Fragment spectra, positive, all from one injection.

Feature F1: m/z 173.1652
69.0703 / 82 = C5H9+, 71.0495 / 84 = C4H7O+
72.0811 / 194 = C4H10N+, 86.0966 / 830 = C5H12N+ loss of C4H9NO
97.0650 / 208, 100.0758 / 103 = C5H10NO+ loss of C4H11N
101.0599 / 77, 111.0807 / 185
114.0916 / 999 = C6H12NO+ loss of C3H9N, 115.0756 / 214
128.0709 / 97, 129.0549 / 91
131.1183 / 553 = C6H15N2O+ loss of C3H6, 139.0758 / 255
156.0480 / 118, 156.1385 / 354 = C9H18NO+ loss of NH3
157.0862 / 79, 173.1652 / 453 = C9H21N2O+ (precursor)
Annotation: Likely formula C9H20N2O ([M+H]+, ion C9H21N2O+). Class: Carboximidic acids and derivatives. (p = 0.94). tR 30 s.
Chance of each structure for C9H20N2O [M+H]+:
  N-(5-aminopentyl)butanamide, CCCC(=O)NCCCCCN (in silico), p=0.10
  N-(5-aminopentyl)-2-methylpropanamide, CC(C)C(=O)NCCCCCN, p=0.09
  none of these, p=0.81

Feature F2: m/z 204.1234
81.0337 / 115 = C5H5O+, 84.0445 / 122 = C4H6NO+
86.0602 / 86 = C4H8NO+, 86.0965 / 82 = C5H12N+
90.0550 / 144 = C3H8NO2+, 98.0602 / 61 = C5H8NO+
98.0965 / 96 = C6H12N+, 102.0550 / 65 = C4H8NO2+
112.1123 / 56 = C7H14N+ loss of C2H4O4, 126.0552 / 67 = C6H8NO2+ loss of C3H10O2
130.0502 / 254 = C5H8NO3+ loss of C4H10O, 138.0553 / 111 = C7H8NO2+ loss of C2H10O2
140.0709 / 85 = C7H10NO2+ loss of C2H8O2, 144.0658 / 210 = C6H10NO3+ loss of C3H8O
148.0607 / 79 = C5H10NO4+ loss of C4H8, 158.1177 / 999 = C8H16NO2+ loss of CH2O2
159.1211 / 83, 186.0588 / 79
Annotation: Composition C9H18NO4+; not identified further. (p = 1.00). tR 29 s.

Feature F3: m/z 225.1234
70.0655 / 266 = C4H8N+, 84.0809 / 281 = C5H10N+
88.0758 / 999 = C4H10NO+, 93.0700 / 180 = C7H9+
121.0650 / 168 = C8H9O+, 130.0866 / 194 = C6H12NO2+ loss of C5H5NO
152.0709 / 203 = C8H10NO2+ loss of C3H7NO, 165.0549 / 313 = C9H9O3+ loss of C2H8N2
167.0706 / 260 = C9H11O3+ loss of C2H6N2, 167.0817 / 241 = C8H11N2O2+ loss of C3H6O
179.1183 / 176 = C10H15N2O+ loss of CH2O2, 180.0657 / 490 = C9H10NO3+ loss of C2H7N
180.1020 / 227 = C10H14NO2+ loss of CH3NO, 181.0974 / 187 = C9H13N2O2+ loss of C2H4O
208.0608 / 238, 208.0973 / 408 = C11H14NO3+ loss of NH3
209.0923 / 312 = C10H13N2O3+ loss of CH4, 225.1234 / 852 = C11H17N2O3+ (precursor)
Annotation: Likely formula C11H16N2O3 ([M+H]+, ion C11H17N2O3+). (p = 0.78). tR 29 s.

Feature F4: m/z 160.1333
55.0548 / 72 = C4H7+, 60.0813 / 233 = C3H10N+
69.0702 / 50 = C5H9+ loss of C3H9NO2, 70.0655 / 58 = C4H8N+ loss of C4H10O2
72.9374 / 46, 81.0337 / 57 = C5H5O+ loss of C3H13NO
83.0494 / 43 = C5H7O+ loss of C3H11NO, 86.0966 / 54 = C5H12N+ loss of C3H6O2
97.0650 / 109 = C6H9O+ loss of C2H9NO, 98.0602 / 80 = C5H8NO+ loss of C3H10O
100.0758 / 113 = C5H10NO+ loss of C3H8O, 101.0599 / 396 = C5H9O2+ loss of C3H9N
113.9639 / 331, 114.1280 / 138 = C7H16N+ loss of CH2O2
131.9746 / 93, 133.0349 / 48
142.0866 / 130, 160.1334 / 999 = C8H18NO2+ (precursor)
Annotation: Composition C8H18NO2+; not identified further. (p = 0.99). tR 27 s.

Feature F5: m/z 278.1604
81.0337 / 97 = C5H5O+, 84.0809 / 129 = C5H10N+
85.0285 / 96 = C4H5O2+, 86.0965 / 230 = C5H12N+
97.0285 / 88 = C5H5O2+, 130.0866 / 82 = C6H12NO2+
140.1073 / 81 = C8H14NO+, 145.0736 / 163
196.1337 / 105 = C11H18NO2+ loss of CH6O4, 214.1440 / 883 = C11H20NO3+ loss of CH2O2 + H2O
215.1473 / 96, 232.0829 / 161
232.1545 / 266 = C11H22NO4+ loss of CH2O2, 242.1388 / 528 = C12H20NO4+ loss of 2 H2O
260.0781 / 188, 260.1494 / 999 = C12H22NO5+ loss of H2O
261.1527 / 150, 262.1292 / 88 = C11H20NO6+ loss of CH4
Annotation: Likely formula C12H23NO6 ([M+H]+, ion C12H24NO6+). (p = 0.94). tR 29 s.

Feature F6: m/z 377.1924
70.0654 / 153 = C4H8N+, 72.0811 / 294 = C4H10N+
84.0809 / 219 = C5H10N+, 86.0966 / 340 = C5H12N+
116.0708 / 440 = C5H10NO2+, 134.0452 / 219 = C4H8NO4+
150.0916 / 485 = C9H12NO+, 197.1290 / 159 = C10H17N2O2+
198.1128 / 186 = C10H16NO3+, 215.1390 / 372 = C10H19N2O3+
216.1233 / 930 = C10H18NO4+, 293.1499 / 984 = C15H21N2O4+ loss of CH8O4
294.1534 / 167, 295.1653 / 593 = C15H23N2O4+ loss of CH6O4
341.1709 / 999 = C16H25N2O6+ loss of 2 H2O, 342.1741 / 178
359.1815 / 225 = C16H27N2O7+ loss of H2O, 360.1452 / 175
Annotation: Likely formula C16H28N2O8 ([M+H]+, ion C16H29N2O8+). Class: Carboxylic acids and derivatives. (p = 0.95). tR 30 s.

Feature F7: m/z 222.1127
58.0656 / 87 = C3H8N+, 70.0655 / 33 = C4H8N+
107.0493 / 160 = C7H7O+, 108.0445 / 135 = C6H6NO+
112.0508 / 34, 116.0708 / 142 = C5H10NO2+
119.0494 / 67 = C8H7O+, 138.0554 / 52 = C7H8NO2+ loss of C5H8O
149.1075 / 35, 176.1072 / 57 = C11H14NO+ loss of CH2O2
178.0502 / 66 = C9H8NO3+ loss of C3H8, 178.0865 / 112 = C10H12NO2+ loss of C2H4O
178.1229 / 68 = C11H16NO+ loss of CO2, 194.1183 / 36 = C11H16NO2+ loss of CO
206.0453 / 62, 206.0816 / 50 = C11H12NO3+ loss of CH4
206.0928 / 71, 222.1127 / 999 = C12H16NO3+ (precursor)
Annotation: Likely formula C12H15NO3 ([M+H]+, ion C12H16NO3+). (p = 0.90). tR 27 s.

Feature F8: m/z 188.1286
72.0811 / 151 = C4H10N+, 84.0445 / 129 = C4H6NO+
86.0602 / 154 = C4H8NO+, 86.0966 / 252 = C5H12N+
87.0442 / 76 = C4H7O2+, 95.0492 / 99 = C6H7O+ loss of C3H11NO2
100.0758 / 67 = C5H10NO+ loss of C4H8O2, 111.0443 / 72 = C6H7O2+ loss of C3H11NO
113.0599 / 77 = C6H9O2+ loss of C3H9NO, 124.0760 / 195 = C7H10NO+ loss of C2H8O2
142.0865 / 122 = C7H12NO2+ loss of C2H6O, 142.1230 / 999 = C8H16NO+ loss of CH2O2
143.1262 / 90, 144.1022 / 144 = C7H14NO2+ loss of C2H4O
152.0708 / 77, 170.0814 / 239
170.1177 / 68 = C9H16NO2+ loss of H2O, 188.1284 / 108 = C9H18NO3+ (precursor)
Annotation: Likely formula C9H17NO3 ([M+H]+, ion C9H18NO3+). (p = 0.94). tR 28 s.

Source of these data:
Sample origin: Homo sapiens
Acquired on: Q Exactive
Study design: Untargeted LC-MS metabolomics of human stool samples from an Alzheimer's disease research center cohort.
Sample: material: stool
Data set: U19 Stanford ADRC Samples
